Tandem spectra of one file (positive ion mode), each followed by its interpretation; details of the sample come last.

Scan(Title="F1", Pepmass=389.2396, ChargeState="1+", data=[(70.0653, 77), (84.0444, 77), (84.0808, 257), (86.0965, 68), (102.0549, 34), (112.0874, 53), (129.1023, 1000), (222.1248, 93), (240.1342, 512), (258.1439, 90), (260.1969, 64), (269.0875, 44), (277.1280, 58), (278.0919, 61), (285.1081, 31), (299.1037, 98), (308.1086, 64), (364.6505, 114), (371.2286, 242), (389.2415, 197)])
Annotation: C17H33N4O6+; most likely C17H32N4O6 as [M+H]+. No structure assigned. Class: Polypeptides. It comes off at 3.3 min. Energy setting: 32.
Possible structures for C17H32N4O6 [M+H]+ (probability): Glu-Lys-Leu, CC(C)CC(NC(=O)C(CCCCN)NC(=O)C(N)CCC(=O)O)C(=O)O 8%; Glu-Lys-Ile, CCC(C)C(NC(=O)C(CCCCN)NC(=O)C(N)CCC(=O)O)C(=O)O 5%; not listed 87%
Peak formulas, by exact mass: m/z 70.0653 C4H8N+; m/z 84.0444 C4H6NO+; m/z 84.0808 C5H10N+; m/z 86.0965 C5H12N+; m/z 112.0874 C5H10N3+; m/z 129.1023 C6H13N2O+; m/z 240.1342 C11H18N3O3+; m/z 260.1969 C12H26N3O3+; m/z 371.2286 C17H31N4O5+ (loss of H2O); m/z 389.2415 C17H33N4O6+ (precursor)

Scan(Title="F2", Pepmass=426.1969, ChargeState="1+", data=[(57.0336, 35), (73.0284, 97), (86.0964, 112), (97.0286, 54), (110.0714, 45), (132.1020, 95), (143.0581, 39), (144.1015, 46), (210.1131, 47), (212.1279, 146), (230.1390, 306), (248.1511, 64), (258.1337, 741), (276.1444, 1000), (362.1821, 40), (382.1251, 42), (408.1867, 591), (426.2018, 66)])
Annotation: C17H32NO11+; most likely C17H31NO11 as [M+H]+. No structure assigned. It comes off at 3.1 min. Energy setting: 32.
Peak formulas, by exact mass: m/z 73.0284 C3H5O2+; m/z 86.0964 C5H12N+; m/z 97.0286 C5H5O2+; m/z 132.1020 C6H14NO2+; m/z 144.1015 C7H14NO2+; m/z 210.1131 C11H16NO3+; m/z 212.1279 C11H18NO3+; m/z 230.1390 C11H20NO4+; m/z 258.1337 C12H20NO5+; m/z 276.1444 C12H22NO6+; m/z 362.1821 C16H28NO8+ (loss of CH2O2 + H2O); m/z 408.1867 C17H30NO10+ (loss of H2O); m/z 426.2018 C17H32NO11+ (precursor)

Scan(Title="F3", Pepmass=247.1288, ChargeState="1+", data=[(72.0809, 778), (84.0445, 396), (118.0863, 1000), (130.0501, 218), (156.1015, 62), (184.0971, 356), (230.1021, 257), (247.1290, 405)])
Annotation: The ion is C10H19N2O5+. Class: Carboxylic acids and derivatives. It comes off at 3.4 min. Energy setting: 32.
Peak formulas, by exact mass: m/z 72.0809 C4H10N+; m/z 84.0445 C4H6NO+; m/z 118.0863 C5H12NO2+; m/z 130.0501 C5H8NO3+; m/z 156.1015 C8H14NO2+ (loss of C2H5NO3); m/z 184.0971 C9H14NO3+ (loss of CH5NO2); m/z 230.1021 C10H16NO5+ (loss of NH3); m/z 247.1290 C10H19N2O5+ (precursor)

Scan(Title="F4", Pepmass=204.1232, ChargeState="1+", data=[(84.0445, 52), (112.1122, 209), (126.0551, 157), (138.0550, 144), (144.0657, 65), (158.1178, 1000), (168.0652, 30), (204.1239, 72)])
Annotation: The ion is C9H18NO4+. Class: Carboxylic acids and derivatives. It comes off at 3.2 min. Energy setting: 32.
Peak formulas, by exact mass: m/z 84.0445 C4H6NO+; m/z 112.1122 C7H14N+ (loss of C2H4O4); m/z 126.0551 C6H8NO2+ (loss of C3H10O2); m/z 138.0550 C7H8NO2+ (loss of C2H10O2); m/z 144.0657 C6H10NO3+ (loss of C3H8O); m/z 158.1178 C8H16NO2+ (loss of CH2O2); m/z 204.1239 C9H18NO4+ (precursor)

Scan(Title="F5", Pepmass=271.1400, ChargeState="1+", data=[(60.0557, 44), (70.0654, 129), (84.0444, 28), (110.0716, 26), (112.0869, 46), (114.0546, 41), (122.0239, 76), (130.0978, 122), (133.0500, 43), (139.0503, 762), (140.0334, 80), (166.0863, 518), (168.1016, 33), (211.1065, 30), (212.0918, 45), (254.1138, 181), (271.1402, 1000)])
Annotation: The ion is C11H19N4O4+. Class: Carboxylic acids and derivatives. It comes off at 3.1 min. Energy setting: 32.
Peak formulas, by exact mass: m/z 70.0654 C4H8N+; m/z 112.0869 C5H10N3+; m/z 114.0546 C5H8NO2+; m/z 122.0239 C6H4NO2+; m/z 130.0978 C5H12N3O+; m/z 133.0500 C5H9O4+; m/z 139.0503 C6H7N2O2+; m/z 166.0863 C9H12NO2+; m/z 168.1016 C9H14NO2+; m/z 212.0918 C10H14NO4+ (loss of CH5N3); m/z 254.1138 C11H16N3O4+ (loss of NH3); m/z 271.1402 C11H19N4O4+ (precursor)

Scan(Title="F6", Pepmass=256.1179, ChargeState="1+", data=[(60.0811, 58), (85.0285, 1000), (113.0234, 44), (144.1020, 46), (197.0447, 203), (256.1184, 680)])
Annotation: The ion is C12H18NO5+. It comes off at 3.1 min. Energy setting: 32.
Peak formulas, by exact mass: m/z 60.0811 C3H10N+; m/z 85.0285 C4H5O2+; m/z 113.0234 C5H5O3+; m/z 144.1020 C7H14NO2+; m/z 197.0447 C9H9O5+ (loss of C3H9N); m/z 256.1184 C12H18NO5+ (precursor)

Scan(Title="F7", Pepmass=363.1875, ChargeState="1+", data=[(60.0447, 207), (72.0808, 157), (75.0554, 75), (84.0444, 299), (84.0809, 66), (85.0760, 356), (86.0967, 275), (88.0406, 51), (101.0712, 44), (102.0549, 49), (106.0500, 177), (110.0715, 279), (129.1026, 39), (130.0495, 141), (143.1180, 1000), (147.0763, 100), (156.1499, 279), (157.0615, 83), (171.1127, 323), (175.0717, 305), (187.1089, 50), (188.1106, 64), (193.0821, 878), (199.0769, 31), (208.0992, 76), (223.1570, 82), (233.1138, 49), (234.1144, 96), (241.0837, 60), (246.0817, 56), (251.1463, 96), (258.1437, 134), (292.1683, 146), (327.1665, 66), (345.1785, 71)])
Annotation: C14H27N4O7+; most likely C14H26N4O7 as [M+H]+. No structure assigned. Class: Polypeptides. It comes off at 3.2 min. Energy setting: 32.
Possible structures for C14H26N4O7 [M+H]+ (probability): CCC(C)C(NC(=O)CN)C(=O)NC(CO)C(=O)NC(CO)C(=O)O (in silico) 7%; CC(C)CC(NC(=O)CN)C(=O)NC(CO)C(=O)NC(CO)C(=O)O (in silico) 4%; not listed 89%
Peak formulas, by exact mass: m/z 60.0447 C2H6NO+; m/z 72.0808 C4H10N+; m/z 75.0554 C2H7N2O+; m/z 84.0444 C4H6NO+; m/z 84.0809 C5H10N+; m/z 85.0760 C4H9N2+; m/z 86.0967 C5H12N+; m/z 101.0712 C4H9N2O+; m/z 102.0549 C4H8NO2+; m/z 106.0500 C3H8NO3+; m/z 110.0715 C5H8N3+; m/z 130.0495 C5H8NO3+; m/z 143.1180 C7H15N2O+; m/z 147.0763 C5H11N2O3+; m/z 156.1499 C8H18N3+; m/z 157.0615 C6H9N2O3+; m/z 171.1127 C8H15N2O2+; m/z 175.0717 C6H11N2O4+; m/z 187.1089 C8H15N2O3+; m/z 193.0821 C6H13N2O5+; m/z 233.1138 C9H17N2O5+; m/z 327.1665 C14H23N4O5+ (loss of 2 H2O); m/z 345.1785 C14H25N4O6+ (loss of H2O)

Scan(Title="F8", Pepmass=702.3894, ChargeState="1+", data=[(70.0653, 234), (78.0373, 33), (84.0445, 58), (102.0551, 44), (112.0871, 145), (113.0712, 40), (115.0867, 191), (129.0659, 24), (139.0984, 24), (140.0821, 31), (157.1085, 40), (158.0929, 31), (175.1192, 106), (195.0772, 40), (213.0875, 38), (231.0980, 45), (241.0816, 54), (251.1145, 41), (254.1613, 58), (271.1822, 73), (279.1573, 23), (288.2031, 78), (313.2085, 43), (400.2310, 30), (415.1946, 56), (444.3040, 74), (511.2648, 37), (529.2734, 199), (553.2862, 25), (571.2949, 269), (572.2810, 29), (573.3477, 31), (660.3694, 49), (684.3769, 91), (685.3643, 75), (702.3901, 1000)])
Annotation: C28H52N11O10+; most likely C28H51N11O10 as [M+H]+. No structure assigned. Class: Polypeptides. It comes off at 3.3 min. Energy setting: 32.
Possible structures for C28H51N11O10 [M+H]+ (probability): CCC(C)C(NC(=O)C(CCCNC(=N)N)NC(=O)C(CCCNC(=N)N)NC(=O)C(CCC(=O)O)NC(=O)C(N)CCC(=O)O)C(=O)O (in silico) 7%; CC(C)CC(NC(=O)C(CCCNC(=N)N)NC(=O)C(CCCNC(=N)N)NC(=O)C(CCC(=O)O)NC(=O)C(N)CCC(=O)O)C(=O)O (in silico) 5%; not listed 88%
Peak formulas, by exact mass: m/z 70.0653 C4H8N+; m/z 84.0445 C4H6NO+; m/z 102.0551 C4H8NO2+; m/z 112.0871 C5H10N3+; m/z 113.0712 C5H9N2O+; m/z 115.0867 C5H11N2O+; m/z 129.0659 C5H9N2O2+; m/z 139.0984 C6H11N4+; m/z 140.0821 C6H10N3O+; m/z 157.1085 C6H13N4O+; m/z 158.0929 C6H12N3O2+; m/z 175.1192 C6H15N4O2+; m/z 195.0772 C9H11N2O3+; m/z 213.0875 C9H13N2O4+; m/z 231.0980 C9H15N2O5+; m/z 241.0816 C10H13N2O5+; m/z 251.1145 C11H15N4O3+; m/z 254.1613 C11H20N5O2+; m/z 279.1573 C12H19N6O2+; m/z 288.2031 C12H26N5O3+; m/z 313.2085 C11H29N4O6+; m/z 400.2310 C16H30N7O5+; m/z 415.1946 C16H27N6O7+; m/z 529.2734 C21H37N8O8+; m/z 571.2949 C22H39N10O8+; m/z 573.3477 C23H45N10O7+; m/z 660.3694 C27H50N9O10+ (loss of CH2N2); m/z 684.3769 C28H50N11O9+ (loss of H2O); m/z 685.3643 C28H49N10O10+ (loss of NH3); m/z 702.3901 C28H52N11O10+ (precursor)

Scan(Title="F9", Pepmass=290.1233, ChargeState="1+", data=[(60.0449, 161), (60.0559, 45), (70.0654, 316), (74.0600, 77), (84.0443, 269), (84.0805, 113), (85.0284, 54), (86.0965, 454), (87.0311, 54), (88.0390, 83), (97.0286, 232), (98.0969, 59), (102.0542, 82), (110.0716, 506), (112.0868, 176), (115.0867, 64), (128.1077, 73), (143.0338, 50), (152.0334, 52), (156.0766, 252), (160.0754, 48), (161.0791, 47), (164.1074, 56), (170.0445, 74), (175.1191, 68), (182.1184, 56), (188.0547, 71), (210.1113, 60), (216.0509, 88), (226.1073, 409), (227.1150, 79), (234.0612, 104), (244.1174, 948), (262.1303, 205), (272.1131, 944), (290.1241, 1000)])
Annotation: The ion is C12H20NO7+. Class: Carboxylic acids and derivatives. It comes off at 3.1 min. Energy setting: 32.
Peak formulas, by exact mass: m/z 60.0449 C2H6NO+; m/z 70.0654 C4H8N+; m/z 74.0600 C3H8NO+; m/z 84.0443 C4H6NO+; m/z 84.0805 C5H10N+; m/z 85.0284 C4H5O2+; m/z 86.0965 C5H12N+; m/z 88.0390 C3H6NO2+; m/z 97.0286 C5H5O2+; m/z 98.0969 C6H12N+; m/z 102.0542 C4H8NO2+; m/z 128.1077 C7H14NO+; m/z 143.0338 C6H7O4+; m/z 152.0334 C7H6NO3+; m/z 160.0754 C10H10NO+; m/z 164.1074 C10H14NO+; m/z 170.0445 C7H8NO4+; m/z 182.1184 C10H16NO2+; m/z 188.0547 C7H10NO5+; m/z 216.0509 C8H10NO6+ (loss of C4H10O); m/z 226.1073 C11H16NO4+ (loss of CH2O2 + H2O); m/z 234.0612 C8H12NO7+ (loss of C4H8); m/z 244.1174 C11H18NO5+ (loss of CH2O2); m/z 272.1131 C12H18NO6+ (loss of H2O); m/z 290.1241 C12H20NO7+ (precursor)

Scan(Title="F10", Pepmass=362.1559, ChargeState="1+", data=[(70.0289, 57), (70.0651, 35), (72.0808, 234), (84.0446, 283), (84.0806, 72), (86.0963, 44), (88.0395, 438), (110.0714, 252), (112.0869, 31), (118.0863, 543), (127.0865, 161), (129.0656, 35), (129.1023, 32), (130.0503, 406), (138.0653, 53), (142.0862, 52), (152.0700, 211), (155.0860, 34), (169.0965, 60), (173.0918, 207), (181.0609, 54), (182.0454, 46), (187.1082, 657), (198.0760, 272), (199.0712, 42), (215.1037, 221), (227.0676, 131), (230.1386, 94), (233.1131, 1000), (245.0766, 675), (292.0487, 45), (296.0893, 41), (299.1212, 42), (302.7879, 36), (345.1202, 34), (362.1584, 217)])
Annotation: C14H24N3O8+; most likely C14H23N3O8 as [M+H]+. No structure assigned. It comes off at 3.2 min. Energy setting: 32.
Possible structures for C14H23N3O8 [M+H]+ (probability): CC(C)C(NC(=O)C(CC(=O)O)NC(=O)CCC(N)C(=O)O)C(=O)O (in silico) 11%; not listed 89%
Peak formulas, by exact mass: m/z 70.0289 C3H4NO+; m/z 72.0808 C4H10N+; m/z 84.0446 C4H6NO+; m/z 84.0806 C5H10N+; m/z 86.0963 C5H12N+; m/z 88.0395 C3H6NO2+; m/z 110.0714 C5H8N3+; m/z 118.0863 C5H12NO2+; m/z 127.0865 C6H11N2O+; m/z 130.0503 C5H8NO3+; m/z 142.0862 C7H12NO2+; m/z 152.0700 C8H10NO2+; m/z 169.0965 C8H13N2O2+; m/z 173.0918 C7H13N2O3+; m/z 181.0609 C8H9N2O3+; m/z 182.0454 C8H8NO4+; m/z 187.1082 C8H15N2O3+; m/z 198.0760 C9H12NO4+; m/z 199.0712 C8H11N2O4+; m/z 215.1037 C9H15N2O4+; m/z 230.1386 C11H20NO4+; m/z 233.1131 C9H17N2O5+; m/z 245.0766 C9H13N2O6+; m/z 362.1584 C14H24N3O8+ (precursor)

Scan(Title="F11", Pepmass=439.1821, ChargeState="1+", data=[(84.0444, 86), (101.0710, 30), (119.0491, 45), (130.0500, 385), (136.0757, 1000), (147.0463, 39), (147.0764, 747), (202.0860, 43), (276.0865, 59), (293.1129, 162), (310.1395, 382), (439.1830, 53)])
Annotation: C19H27N4O8+; most likely C19H26N4O8 as [M+H]+. No structure assigned. It comes off at 3.3 min. Energy setting: 32.
Possible structures for C19H26N4O8 [M+H]+ (probability): NC(=O)CCC(NC(=O)C(Cc1ccc(O)cc1)NC(=O)CCC(N)C(=O)O)C(=O)O (in silico) 22%; not listed 78%
Peak formulas, by exact mass: m/z 84.0444 C4H6NO+; m/z 119.0491 C8H7O+; m/z 130.0500 C5H8NO3+; m/z 136.0757 C8H10NO+; m/z 147.0764 C5H11N2O3+; m/z 202.0860 C12H12NO2+; m/z 276.0865 C14H14NO5+; m/z 293.1129 C14H17N2O5+; m/z 310.1395 C14H20N3O5+; m/z 439.1830 C19H27N4O8+ (precursor)

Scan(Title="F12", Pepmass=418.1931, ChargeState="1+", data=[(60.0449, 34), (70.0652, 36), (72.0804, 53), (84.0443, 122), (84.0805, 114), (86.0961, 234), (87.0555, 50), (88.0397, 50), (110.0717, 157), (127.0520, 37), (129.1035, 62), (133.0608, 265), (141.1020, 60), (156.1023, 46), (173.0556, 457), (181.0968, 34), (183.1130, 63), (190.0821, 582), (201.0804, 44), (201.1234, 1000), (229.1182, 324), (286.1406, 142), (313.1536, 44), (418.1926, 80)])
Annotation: C16H28N5O8+; most likely C16H27N5O8 as [M+H]+. No structure assigned. Class: Polypeptides. It comes off at 3.3 min. Energy setting: 32.
Peak formulas, by exact mass: m/z 72.0804 C4H10N+; m/z 84.0443 C4H6NO+; m/z 84.0805 C5H10N+; m/z 86.0961 C5H12N+; m/z 87.0555 C3H7N2O+; m/z 88.0397 C3H6NO2+; m/z 110.0717 C5H8N3+; m/z 133.0608 C4H9N2O3+; m/z 141.1020 C7H13N2O+; m/z 156.1023 C8H14NO2+; m/z 173.0556 C6H9N2O4+; m/z 183.1130 C9H15N2O2+; m/z 190.0821 C6H12N3O4+; m/z 201.1234 C9H17N2O3+; m/z 229.1182 C10H17N2O4+; m/z 286.1406 C12H20N3O5+; m/z 418.1926 C16H28N5O8+ (precursor)

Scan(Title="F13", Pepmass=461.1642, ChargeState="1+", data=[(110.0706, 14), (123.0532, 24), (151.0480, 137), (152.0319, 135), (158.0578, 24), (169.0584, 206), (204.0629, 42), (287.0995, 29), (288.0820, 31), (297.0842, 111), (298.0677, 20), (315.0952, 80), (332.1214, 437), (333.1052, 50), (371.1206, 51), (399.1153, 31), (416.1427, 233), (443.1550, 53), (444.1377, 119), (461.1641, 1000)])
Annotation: C19H26N4NaO8+; most likely C19H26N4O8 as [M+Na]+. No structure assigned. It comes off at 3.4 min. Energy setting: 32.
Possible structures for C19H26N4O8 [M+Na]+ (probability): NC(=O)CCC(NC(=O)C(Cc1ccc(O)cc1)NC(=O)CCC(N)C(=O)O)C(=O)O (in silico) 11%; Glu-Tyr-Gln, NC(=O)CCC(NC(=O)C(Cc1ccc(O)cc1)NC(=O)C(N)CCC(=O)O)C(=O)O 5%; not listed 84%
Peak formulas, by exact mass: m/z 123.0532 C4H8N2NaO+; m/z 151.0480 C5H8N2NaO2+; m/z 152.0319 C5H7NNaO3+; m/z 158.0578 C8H9NNaO+; m/z 169.0584 C5H10N2NaO3+; m/z 204.0629 C9H11NNaO3+; m/z 298.0677 C11H12N3O7+; m/z 315.0952 C14H16N2NaO5+; m/z 332.1214 C14H19N3NaO5+; m/z 399.1153 C18H20N2NaO7+ (loss of CH6N2O); m/z 416.1427 C18H23N3NaO7+ (loss of CH3NO); m/z 443.1550 C19H24N4NaO7+ (loss of H2O); m/z 444.1377 C19H23N3NaO8+ (loss of NH3); m/z 461.1641 C19H26N4NaO8+ (precursor)

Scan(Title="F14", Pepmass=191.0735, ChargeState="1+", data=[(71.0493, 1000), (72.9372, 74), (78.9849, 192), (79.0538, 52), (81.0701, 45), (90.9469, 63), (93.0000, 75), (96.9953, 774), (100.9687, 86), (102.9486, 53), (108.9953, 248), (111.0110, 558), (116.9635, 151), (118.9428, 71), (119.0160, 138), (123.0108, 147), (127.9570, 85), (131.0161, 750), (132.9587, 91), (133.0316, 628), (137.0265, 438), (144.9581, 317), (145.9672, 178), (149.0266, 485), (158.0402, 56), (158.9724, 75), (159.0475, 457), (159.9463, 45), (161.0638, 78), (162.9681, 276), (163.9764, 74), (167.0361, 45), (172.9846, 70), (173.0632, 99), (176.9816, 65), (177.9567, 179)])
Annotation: No annotation. It comes off at 3.2 min. Energy setting: 32.

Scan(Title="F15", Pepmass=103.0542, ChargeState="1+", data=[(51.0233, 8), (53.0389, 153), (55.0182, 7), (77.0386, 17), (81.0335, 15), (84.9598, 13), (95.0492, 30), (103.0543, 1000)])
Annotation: The ion is C8H7+. It comes off at 3.3 min. Energy setting: 32.
Peak formulas, by exact mass: m/z 51.0233 C4H3+ (loss of C4H4); m/z 53.0389 C4H5+ (loss of C4H2); m/z 77.0386 C6H5+ (loss of C2H2); m/z 103.0543 C8H7+ (precursor)

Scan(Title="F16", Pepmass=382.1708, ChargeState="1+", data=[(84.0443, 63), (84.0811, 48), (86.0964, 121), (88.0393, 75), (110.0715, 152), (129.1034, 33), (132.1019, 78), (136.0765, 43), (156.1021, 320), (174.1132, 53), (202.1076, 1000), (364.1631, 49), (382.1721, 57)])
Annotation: C15H28NO10+; most likely C15H27NO10 as [M+H]+. No structure assigned. It comes off at 3.1 min. Energy setting: 32.
Peak formulas, by exact mass: m/z 84.0443 C4H6NO+; m/z 84.0811 C5H10N+; m/z 86.0964 C5H12N+; m/z 88.0393 C3H6NO2+; m/z 132.1019 C6H14NO2+; m/z 136.0765 C8H10NO+; m/z 156.1021 C8H14NO2+; m/z 174.1132 C8H16NO3+; m/z 202.1076 C9H16NO4+; m/z 382.1721 C15H28NO10+ (precursor)

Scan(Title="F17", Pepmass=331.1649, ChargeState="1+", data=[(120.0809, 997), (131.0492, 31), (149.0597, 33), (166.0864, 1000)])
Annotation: The ion is C18H23N2O4+. Class: Carboxylic acids and derivatives. It comes off at 3.4 min. Energy setting: 32.
Peak formulas, by exact mass: m/z 120.0809 C8H10N+; m/z 166.0864 C9H12NO2+

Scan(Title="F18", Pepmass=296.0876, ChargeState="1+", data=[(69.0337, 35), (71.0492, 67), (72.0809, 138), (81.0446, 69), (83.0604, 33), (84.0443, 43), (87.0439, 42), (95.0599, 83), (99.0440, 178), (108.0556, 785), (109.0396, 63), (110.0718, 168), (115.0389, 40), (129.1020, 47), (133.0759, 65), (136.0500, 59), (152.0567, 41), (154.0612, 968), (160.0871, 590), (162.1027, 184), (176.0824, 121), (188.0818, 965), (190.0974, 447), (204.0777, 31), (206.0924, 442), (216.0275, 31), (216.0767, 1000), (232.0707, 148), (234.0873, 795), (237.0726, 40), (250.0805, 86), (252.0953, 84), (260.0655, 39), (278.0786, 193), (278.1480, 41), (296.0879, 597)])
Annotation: The ion is C12H14N3O6+. It comes off at 3.3 min. Energy setting: 32.
Peak formulas, by exact mass: m/z 71.0492 C4H7O+; m/z 72.0809 C4H10N+; m/z 81.0446 C4H5N2+; m/z 84.0443 C4H6NO+; m/z 87.0439 C4H7O2+; m/z 95.0599 C5H7N2+; m/z 99.0440 C5H7O2+; m/z 108.0556 C5H6N3+; m/z 109.0396 C5H5N2O+; m/z 110.0718 C5H8N3+; m/z 115.0389 C5H7O3+; m/z 133.0759 C8H9N2+; m/z 136.0500 C6H6N3O+; m/z 154.0612 C6H8N3O2+; m/z 160.0871 C9H10N3+; m/z 162.1027 C9H12N3+; m/z 176.0824 C9H10N3O+; m/z 188.0818 C10H10N3O+; m/z 190.0974 C10H12N3O+; m/z 206.0924 C10H12N3O2+ (loss of C2H2O4); m/z 216.0767 C11H10N3O2+ (loss of CH4O4); m/z 234.0873 C11H12N3O3+ (loss of CH2O3); m/z 296.0879 C12H14N3O6+ (precursor)

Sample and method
Species: Homo sapiens
Instrument: Thermo Q Exactive HF-X Orbitrap
Study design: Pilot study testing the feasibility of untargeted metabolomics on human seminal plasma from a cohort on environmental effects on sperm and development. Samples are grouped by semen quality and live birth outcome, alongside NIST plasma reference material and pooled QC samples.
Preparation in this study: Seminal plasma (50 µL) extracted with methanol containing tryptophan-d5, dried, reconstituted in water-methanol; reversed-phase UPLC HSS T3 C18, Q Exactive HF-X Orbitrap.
Sample: birth outcome: Not-live birth; clinical group: low semen quality; material: seminal plasma
Dataset: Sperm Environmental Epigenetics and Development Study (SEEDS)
